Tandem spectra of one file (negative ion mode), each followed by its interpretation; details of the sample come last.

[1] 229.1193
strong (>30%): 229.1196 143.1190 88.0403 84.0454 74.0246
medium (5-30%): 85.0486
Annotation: Likely formula C10H18N2O4 ([M-H]-, ion C10H17N2O4-). Class: Carboxylic acids and derivatives. (p = 0.99).
Peaks: 229.1196: precursor | 143.1190: C7H15N2O- | 88.0403: C3H6NO2- | 84.0454: C4H6NO- | 74.0246: C2H4NO2-
Chance of each structure for C10H18N2O4 [M-H]-: 24% 2-[[(2S)-2-acetamido-4-methylpentanoyl]amino]acetic acid, CC(=O)NC(CC(C)C)C(=O)NCC(=O)O | 76% none of these

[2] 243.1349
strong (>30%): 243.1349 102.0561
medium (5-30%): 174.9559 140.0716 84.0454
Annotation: Ion formula C11H19N2O4-; adduct and structure open. (p = 1.00).
Peaks: 243.1349: precursor | 140.0716: C7H10NO2- | 102.0561: C4H8NO2- | 84.0454: C4H6NO-

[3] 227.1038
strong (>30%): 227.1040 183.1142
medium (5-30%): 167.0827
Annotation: Ion formula C10H15N2O4-; adduct and structure open. (p = 0.99).
Peaks: 227.1040: precursor | 183.1142: C9H15N2O2- | 167.0827: C8H11N2O2-

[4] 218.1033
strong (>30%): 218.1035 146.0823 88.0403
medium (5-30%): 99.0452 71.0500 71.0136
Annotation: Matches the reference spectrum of pantothenic acid. Formula C9H17NO5, ion [M-H]-, structure CC(C)(CO)C(O)C(=O)NCCC(=O)O. No standard was run, so an isomer is possible.
Peaks: 218.1035: precursor | 146.0823: C6H12NO3- (*NC(=O)C(O)C(C)(C)CO) | 99.0452: C5H7O2- | 88.0403: C3H6NO2- | 71.0500: C4H7O- (*C(C)(C)CO) | 71.0136: C3H3O2-

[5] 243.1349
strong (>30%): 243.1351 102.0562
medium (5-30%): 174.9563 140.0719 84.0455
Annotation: Ion formula C11H19N2O4-; adduct and structure open. Class: Carboxylic acids and derivatives. (p = 1.00).
Peaks: 243.1351: precursor | 140.0719: C7H10NO2- | 102.0562: C4H8NO2- | 84.0455: C4H6NO-

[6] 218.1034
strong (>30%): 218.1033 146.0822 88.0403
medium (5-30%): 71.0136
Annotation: [M-H]- of C9H17NO5: pantothenic acid, CC(C)(CO)C(O)C(=O)NCCC(=O)O. Class: Organooxygen compounds. (p = 0.97).
Peaks: 218.1033: precursor | 146.0822: C6H12NO3- (*NC(=O)C(O)C(C)(C)CO) | 88.0403: C3H6NO2- | 71.0136: C3H3O2-
Chance of each structure for C9H17NO5 [M-H]-: 97% pantothenic acid, CC(C)(CO)C(O)C(=O)NCCC(=O)O | 3% none of these

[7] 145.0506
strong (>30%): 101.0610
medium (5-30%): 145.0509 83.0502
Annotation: Ion formula C6H9O4-; adduct and structure open. (p = 1.00).
Peaks: 145.0509: precursor | 101.0610: C5H9O2- | 83.0502: C5H7O-

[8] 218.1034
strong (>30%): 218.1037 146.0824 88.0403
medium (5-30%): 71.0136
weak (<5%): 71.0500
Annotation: [M-H]- of C9H17NO5: pantothenic acid, CC(C)(CO)C(O)C(=O)NCCC(=O)O. Class: Organooxygen compounds. (p = 0.97).
Peaks: 218.1037: precursor | 146.0824: C6H12NO3- (*NC(=O)C(O)C(C)(C)CO) | 88.0403: C3H6NO2- | 71.0136: C3H3O2-
Chance of each structure for C9H17NO5 [M-H]-: 97% pantothenic acid, CC(C)(CO)C(O)C(=O)NCCC(=O)O | 3% none of these

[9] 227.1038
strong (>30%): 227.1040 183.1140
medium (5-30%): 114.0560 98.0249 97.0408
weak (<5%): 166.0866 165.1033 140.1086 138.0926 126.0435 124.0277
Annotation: Likely formula C10H16N2O4 ([M-H]-, ion C10H15N2O4-). (p = 1.00).
Peaks: 227.1040: precursor | 183.1140: C9H15N2O2- | 114.0560: C5H8NO2- | 98.0249: C4H4NO2- | 97.0408: C4H5N2O-
Chance of each structure for C10H16N2O4 [M-H]-: 14% CC(C)CC1NC(=O)C(CC(=O)O)NC1=O | 8% 2-(5-butan-2-yl-3,6-dioxopiperazin-2-yl)acetic acid, CCC(C)C1NC(=O)C(CC(=O)O)NC1=O (in silico) | 78% none of these

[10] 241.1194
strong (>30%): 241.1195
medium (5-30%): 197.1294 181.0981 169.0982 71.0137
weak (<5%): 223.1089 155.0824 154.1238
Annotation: Ion formula C11H17N2O4-; adduct and structure open. (p = 1.00).
Peaks: 241.1195: precursor | 223.1089: C11H15N2O3- | 197.1294: C10H17N2O2- | 181.0981: C9H13N2O2- | 169.0982: C8H13N2O2- | 155.0824: C7H11N2O2- | 154.1238: C9H16NO- | 71.0137: C3H3O2-

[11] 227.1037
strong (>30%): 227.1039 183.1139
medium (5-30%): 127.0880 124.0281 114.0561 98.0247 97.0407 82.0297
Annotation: Likely formula C10H16N2O4 ([M-H]-, ion C10H15N2O4-). Class: Carboxylic acids and derivatives. (p = 0.95).
Peaks: 227.1039: precursor | 183.1139: C9H15N2O2- | 127.0880: C6H11N2O- | 114.0561: C5H8NO2- | 98.0247: C4H4NO2- | 97.0407: C4H5N2O- | 82.0297: C4H4NO-
Chance of each structure for C10H16N2O4 [M-H]-: 14% CC(C)CC1NC(=O)C(CC(=O)O)NC1=O | 8% 2-(5-butan-2-yl-3,6-dioxopiperazin-2-yl)acetic acid, CCC(C)C1NC(=O)C(CC(=O)O)NC1=O (in silico) | 78% none of these

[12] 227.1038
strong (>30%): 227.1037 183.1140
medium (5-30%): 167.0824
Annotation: Ion formula C10H15N2O4-; adduct and structure open. (p = 0.99).
Peaks: 227.1037: precursor | 183.1140: C9H15N2O2- | 167.0824: C8H11N2O2-

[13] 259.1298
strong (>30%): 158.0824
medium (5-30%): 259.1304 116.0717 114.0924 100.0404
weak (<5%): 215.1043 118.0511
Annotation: Likely formula C11H20N2O5 ([M-H]-, ion C11H19N2O5-). (p = 0.98).
Peaks: 259.1304: precursor | 158.0824: C7H12NO3- | 116.0717: C5H10NO2- | 114.0924: C6H12NO- | 100.0404: C4H6NO2-

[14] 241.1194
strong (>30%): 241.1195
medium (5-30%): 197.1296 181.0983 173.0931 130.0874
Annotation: Ion formula C11H17N2O4-; adduct and structure open. (p = 0.99).
Peaks: 241.1195: precursor | 197.1296: C10H17N2O2- | 181.0983: C9H13N2O2- | 173.0931: C7H13N2O3- | 130.0874: C6H12NO2-

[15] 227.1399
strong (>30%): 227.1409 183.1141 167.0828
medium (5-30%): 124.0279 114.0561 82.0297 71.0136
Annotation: Likely formula C11H20N2O3 ([M-H]-, ion C11H19N2O3-). (p = 0.87).
Peaks: 227.1409: precursor | 183.1141: C9H15N2O2- | 167.0828: C8H11N2O2- | 124.0279: C5H4N2O2-• | 114.0561: C5H8NO2- | 82.0297: C4H4NO- | 71.0136: C3H3O2-

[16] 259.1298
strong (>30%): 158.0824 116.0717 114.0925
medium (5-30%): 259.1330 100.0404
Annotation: Likely formula C11H20N2O5 ([M-H]-, ion C11H19N2O5-). (p = 0.98).
Peaks: 259.1330: precursor | 158.0824: C7H12NO3- | 116.0717: C5H10NO2- | 114.0925: C6H12NO- | 100.0404: C4H6NO2-

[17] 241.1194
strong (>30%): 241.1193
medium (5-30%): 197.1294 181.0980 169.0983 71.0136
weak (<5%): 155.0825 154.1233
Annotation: Ion formula C11H17N2O4-; adduct and structure open. (p = 1.00).
Peaks: 241.1193: precursor | 197.1294: C10H17N2O2- | 181.0980: C9H13N2O2- | 169.0983: C8H13N2O2- | 155.0825: C7H11N2O2- | 154.1233: C9H16NO- | 71.0136: C3H3O2-

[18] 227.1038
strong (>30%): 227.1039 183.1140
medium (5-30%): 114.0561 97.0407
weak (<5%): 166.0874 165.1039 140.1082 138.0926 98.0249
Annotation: Likely formula C10H16N2O4 ([M-H]-, ion C10H15N2O4-). Class: Carboxylic acids and derivatives. (p = 0.99).
Peaks: 227.1039: precursor | 183.1140: C9H15N2O2- | 114.0561: C5H8NO2- | 98.0249: C4H4NO2- | 97.0407: C4H5N2O-
Chance of each structure for C10H16N2O4 [M-H]-: 14% CC(C)CC1NC(=O)C(CC(=O)O)NC1=O | 8% 2-(5-butan-2-yl-3,6-dioxopiperazin-2-yl)acetic acid, CCC(C)C1NC(=O)C(CC(=O)O)NC1=O (in silico) | 78% none of these

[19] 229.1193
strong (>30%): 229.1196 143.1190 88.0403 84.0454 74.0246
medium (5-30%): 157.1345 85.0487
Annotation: Likely formula C10H18N2O4 ([M-H]-, ion C10H17N2O4-). (p = 0.99).
Peaks: 229.1196: precursor | 157.1345: C8H17N2O- | 143.1190: C7H15N2O- | 88.0403: C3H6NO2- | 84.0454: C4H6NO- | 74.0246: C2H4NO2-
Chance of each structure for C10H18N2O4 [M-H]-: 24% 2-[[(2S)-2-acetamido-4-methylpentanoyl]amino]acetic acid, CC(=O)NC(CC(C)C)C(=O)NCC(=O)O | 76% none of these

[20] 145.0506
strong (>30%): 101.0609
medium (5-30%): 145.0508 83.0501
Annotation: Ion formula C6H9O4-; adduct and structure open. Class: Fatty Acyls. (p = 1.00).
Peaks: 145.0508: precursor | 101.0609: C5H9O2- | 83.0501: C5H7O-

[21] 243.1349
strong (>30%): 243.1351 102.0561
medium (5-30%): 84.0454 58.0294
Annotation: Likely formula C11H20N2O4 ([M-H]-, ion C11H19N2O4-). (p = 0.96).
Peaks: 243.1351: precursor | 102.0561: C4H8NO2- | 84.0454: C4H6NO- | 58.0294: C2H4NO-
Chance of each structure for C11H20N2O4 [M-H]-: 14% CC(=O)NCCCCC(=O)NCCCC(=O)O (in silico) | 3% 4-[(2-acetamido-3-methylbutanoyl)amino]butanoic acid, CC(=O)NC(C(=O)NCCCC(=O)O)C(C)C | 83% none of these

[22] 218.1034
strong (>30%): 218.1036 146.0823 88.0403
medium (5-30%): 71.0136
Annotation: [M-H]- of C9H17NO5: pantothenic acid, CC(C)(CO)C(O)C(=O)NCCC(=O)O. Class: Organooxygen compounds. (p = 0.97).
Peaks: 218.1036: precursor | 146.0823: C6H12NO3- (*NC(=O)C(O)C(C)(C)CO) | 88.0403: C3H6NO2- | 71.0136: C3H3O2-
Chance of each structure for C9H17NO5 [M-H]-: 97% pantothenic acid, CC(C)(CO)C(O)C(=O)NCCC(=O)O | 3% none of these

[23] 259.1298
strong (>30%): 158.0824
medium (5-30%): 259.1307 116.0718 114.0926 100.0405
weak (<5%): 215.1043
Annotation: Likely formula C11H20N2O5 ([M-H]-, ion C11H19N2O5-). (p = 0.98).
Peaks: 259.1307: precursor | 158.0824: C7H12NO3- | 116.0718: C5H10NO2- | 114.0926: C6H12NO- | 100.0405: C4H6NO2-

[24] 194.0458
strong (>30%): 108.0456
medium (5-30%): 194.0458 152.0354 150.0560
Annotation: Likely formula C9H9NO4 ([M-H]-, ion C9H8NO4-). (p = 1.00).
Peaks: 194.0458: precursor | 152.0354: C7H6NO3- | 150.0560: C8H8NO2- | 108.0456: C6H6NO-
Chance of each structure for C9H9NO4 [M-H]-: 10% 4-acetamido-3-hydroxybenzoic acid, CC(=O)Nc1ccc(C(=O)O)cc1O | 4% 3-Acetamido-4-hydroxybenzoic acid, CC(=O)Nc1cc(C(=O)O)ccc1O | 86% none of these

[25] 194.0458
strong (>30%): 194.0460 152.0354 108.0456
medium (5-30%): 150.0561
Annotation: Likely formula C9H9NO4 ([M-H]-, ion C9H8NO4-). (p = 1.00).
Peaks: 194.0460: precursor | 152.0354: C7H6NO3- | 150.0561: C8H8NO2- | 108.0456: C6H6NO-
Chance of each structure for C9H9NO4 [M-H]-: 10% 4-acetamido-3-hydroxybenzoic acid, CC(=O)Nc1ccc(C(=O)O)cc1O | 4% 3-Acetamido-4-hydroxybenzoic acid, CC(=O)Nc1cc(C(=O)O)ccc1O | 86% none of these
